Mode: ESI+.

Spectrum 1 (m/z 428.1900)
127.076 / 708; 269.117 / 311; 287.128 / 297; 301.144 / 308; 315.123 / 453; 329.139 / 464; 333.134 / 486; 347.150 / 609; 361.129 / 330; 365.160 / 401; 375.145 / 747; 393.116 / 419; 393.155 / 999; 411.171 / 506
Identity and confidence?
C20H30NO9+; most likely C20H26O9 as [M+NH4]+. No structure assigned. tR 4.8 min.
Peaks:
127.076 C7H11O2+
269.117 C17H17O3+
287.128 C17H19O4+
301.144 C18H21O4+
315.123 C18H19O5+
329.139 C19H21O5+
333.134 C18H21O6+
347.150 C19H23O6+
361.129 C19H21O7+
365.160 C19H25O7+
375.145 C20H23O7+
393.155 C20H25O8+

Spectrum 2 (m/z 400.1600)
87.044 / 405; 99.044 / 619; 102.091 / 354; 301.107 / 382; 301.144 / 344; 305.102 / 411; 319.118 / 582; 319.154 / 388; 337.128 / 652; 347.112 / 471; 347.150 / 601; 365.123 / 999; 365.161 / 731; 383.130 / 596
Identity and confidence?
Ion formula C18H26NO9+; adduct and structure open. tR 4.6 min.
Peaks:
87.044 C4H7O2+
99.044 C5H7O2+
301.107 C17H17O5+
305.102 C16H17O6+
319.118 C17H19O6+
337.128 C17H21O7+
347.112 C18H19O7+
365.123 C18H21O8+

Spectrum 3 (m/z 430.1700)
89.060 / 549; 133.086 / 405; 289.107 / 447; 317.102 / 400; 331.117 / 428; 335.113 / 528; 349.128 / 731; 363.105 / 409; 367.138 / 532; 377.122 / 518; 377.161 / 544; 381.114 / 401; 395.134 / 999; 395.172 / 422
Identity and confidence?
C19H28NO10+; most likely C19H24O10 as [M+NH4]+. No structure assigned. tR 4.8 min.
Peaks:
89.060 C4H9O2+
133.086 C6H13O3+
289.107 C16H17O5+
317.102 C17H17O6+
331.117 C18H19O6+
335.113 C17H19O7+
349.128 C18H21O7+
367.138 C18H23O8+
377.122 C19H21O8+
395.134 C19H23O9+

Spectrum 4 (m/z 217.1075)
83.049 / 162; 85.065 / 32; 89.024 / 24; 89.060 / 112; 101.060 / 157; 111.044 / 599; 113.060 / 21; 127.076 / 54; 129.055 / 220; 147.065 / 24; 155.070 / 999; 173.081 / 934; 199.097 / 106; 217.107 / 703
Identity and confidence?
Ion formula C10H17O5+; adduct and structure open. tR 4.6 min.
Peaks:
83.049 C5H7O+
89.060 C4H9O2+
101.060 C5H9O2+
111.044 C6H7O2+
127.076 C7H11O2+
129.055 C6H9O3+
155.070 C8H11O3+
173.081 C8H13O4+
199.097 C10H15O4+
217.107 precursor

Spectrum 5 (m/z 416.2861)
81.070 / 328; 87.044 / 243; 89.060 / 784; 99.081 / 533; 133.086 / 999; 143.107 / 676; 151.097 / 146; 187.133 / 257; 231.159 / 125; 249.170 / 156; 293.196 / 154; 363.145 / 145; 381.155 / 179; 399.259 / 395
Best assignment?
C18H42NO9+; most likely C18H38O9 as [M+NH4]+. No structure assigned. Likely class: Organooxygen compounds. tR 4.7 min.
Peaks:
81.070 C6H9+
87.044 C4H7O2+
89.060 C4H9O2+
99.081 C6H11O+
133.086 C6H13O3+
143.107 C8H15O2+
151.097 C6H15O4+
187.133 C10H19O3+
399.259 C18H39O9+

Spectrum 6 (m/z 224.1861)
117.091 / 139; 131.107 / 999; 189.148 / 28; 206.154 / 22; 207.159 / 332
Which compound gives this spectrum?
C10H26NO4+; most likely C10H22O4 as [M+NH4]+. No structure assigned. Likely class: Organooxygen compounds. tR 4.6 min.
Chance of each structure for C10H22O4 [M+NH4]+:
COCC(C)OCC(C)OCC(C)O: 0.08
3-[3-(3-methoxypropoxy)propoxy]propan-1-ol, COCCCOCCCOCCCO: 0.07
1-[1-(2-methoxypropoxy)propan-2-yloxy]propan-2-ol, COC(C)COCC(C)OCC(C)O: 0.07
1-[2-(2-methoxypropoxy)propoxy]propan-2-ol, COC(C)COC(C)COCC(C)O: 0.03
other: 0.75
Peaks:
117.091 C6H13O2+
131.107 C7H15O2+
207.159 C10H23O4+

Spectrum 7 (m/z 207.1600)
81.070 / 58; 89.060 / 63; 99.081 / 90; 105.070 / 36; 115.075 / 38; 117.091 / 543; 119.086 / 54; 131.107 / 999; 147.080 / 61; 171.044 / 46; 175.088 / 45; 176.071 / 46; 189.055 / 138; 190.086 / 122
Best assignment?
C10H23O4+; most likely C10H22O4 as [M+H]+. No structure assigned. Likely class: Organooxygen compounds. tR 4.5 min.
Peaks:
81.070 C6H9+
89.060 C4H9O2+
99.081 C6H11O+
117.091 C6H13O2+
119.086 C9H11+
131.107 C7H15O2+

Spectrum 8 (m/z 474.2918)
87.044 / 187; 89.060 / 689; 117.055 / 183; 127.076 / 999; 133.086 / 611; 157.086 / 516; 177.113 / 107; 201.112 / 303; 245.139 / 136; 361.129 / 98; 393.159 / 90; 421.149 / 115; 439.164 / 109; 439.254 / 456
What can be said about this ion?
C20H44NO11+; most likely C20H40O11 as [M+NH4]+. No structure assigned. tR 4.8 min.
Peaks:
87.044 C4H7O2+
89.060 C4H9O2+
117.055 C5H9O3+
127.076 C7H11O2+
133.086 C6H13O3+
157.086 C8H13O3+
177.113 C8H17O4+
201.112 C10H17O4+
245.139 C12H21O5+
439.254 C20H39O10+

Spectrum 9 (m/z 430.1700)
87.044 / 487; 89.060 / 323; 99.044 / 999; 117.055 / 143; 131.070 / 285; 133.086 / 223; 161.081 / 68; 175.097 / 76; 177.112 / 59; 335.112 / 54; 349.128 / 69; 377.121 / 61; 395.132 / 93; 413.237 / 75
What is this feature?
C19H28NO10+; most likely C19H24O10 as [M+NH4]+. No structure assigned. tR 4.7 min.
Peaks:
87.044 C4H7O2+
89.060 C4H9O2+
99.044 C5H7O2+
117.055 C5H9O3+
131.070 C6H11O3+
133.086 C6H13O3+
161.081 C7H13O4+
175.097 C8H15O4+
177.112 C8H17O4+
335.112 C17H19O7+
349.128 C18H21O7+

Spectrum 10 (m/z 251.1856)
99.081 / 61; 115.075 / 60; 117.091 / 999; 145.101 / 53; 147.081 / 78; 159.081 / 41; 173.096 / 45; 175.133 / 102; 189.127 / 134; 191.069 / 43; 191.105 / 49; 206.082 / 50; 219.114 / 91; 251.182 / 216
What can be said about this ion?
C12H27O5+; most likely C12H26O5 as [M+H]+. No structure assigned. tR 4.6 min.
Peaks:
99.081 C6H11O+
115.075 C6H11O2+
117.091 C6H13O2+
175.133 C9H19O3+

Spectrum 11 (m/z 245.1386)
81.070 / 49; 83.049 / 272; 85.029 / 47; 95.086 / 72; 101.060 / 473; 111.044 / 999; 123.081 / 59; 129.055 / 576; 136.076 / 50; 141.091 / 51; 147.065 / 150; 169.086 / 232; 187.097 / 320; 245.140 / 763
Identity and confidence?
Ion formula C12H21O5+; adduct and structure open. tR 4.5 min.
Peaks:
81.070 C6H9+
83.049 C5H7O+
85.029 C4H5O2+
95.086 C7H11+
101.060 C5H9O2+
111.044 C6H7O2+
123.081 C8H11O+
129.055 C6H9O3+
141.091 C8H13O2+
147.065 C6H11O4+
169.086 C9H13O3+
187.097 C9H15O4+
245.140 precursor

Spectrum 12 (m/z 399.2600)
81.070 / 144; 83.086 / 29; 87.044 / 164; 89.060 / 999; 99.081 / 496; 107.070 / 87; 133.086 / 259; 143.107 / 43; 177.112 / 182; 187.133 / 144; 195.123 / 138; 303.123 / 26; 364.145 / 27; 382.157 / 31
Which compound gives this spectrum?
C18H39O9+; most likely C18H38O9 as [M+H]+. No structure assigned. tR 4.7 min.
Peaks:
81.070 C6H9+
87.044 C4H7O2+
89.060 C4H9O2+
99.081 C6H11O+
107.070 C4H11O3+
133.086 C6H13O3+
143.107 C8H15O2+
177.112 C8H17O4+
187.133 C10H19O3+
195.123 C8H19O5+

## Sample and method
Source given for the study: environmental samples
Mass spectrometer: Q Exactive
Setting: coral reef, Moorea
Material: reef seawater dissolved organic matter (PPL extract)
Extract: solid-phase extraction (PPL)
Project: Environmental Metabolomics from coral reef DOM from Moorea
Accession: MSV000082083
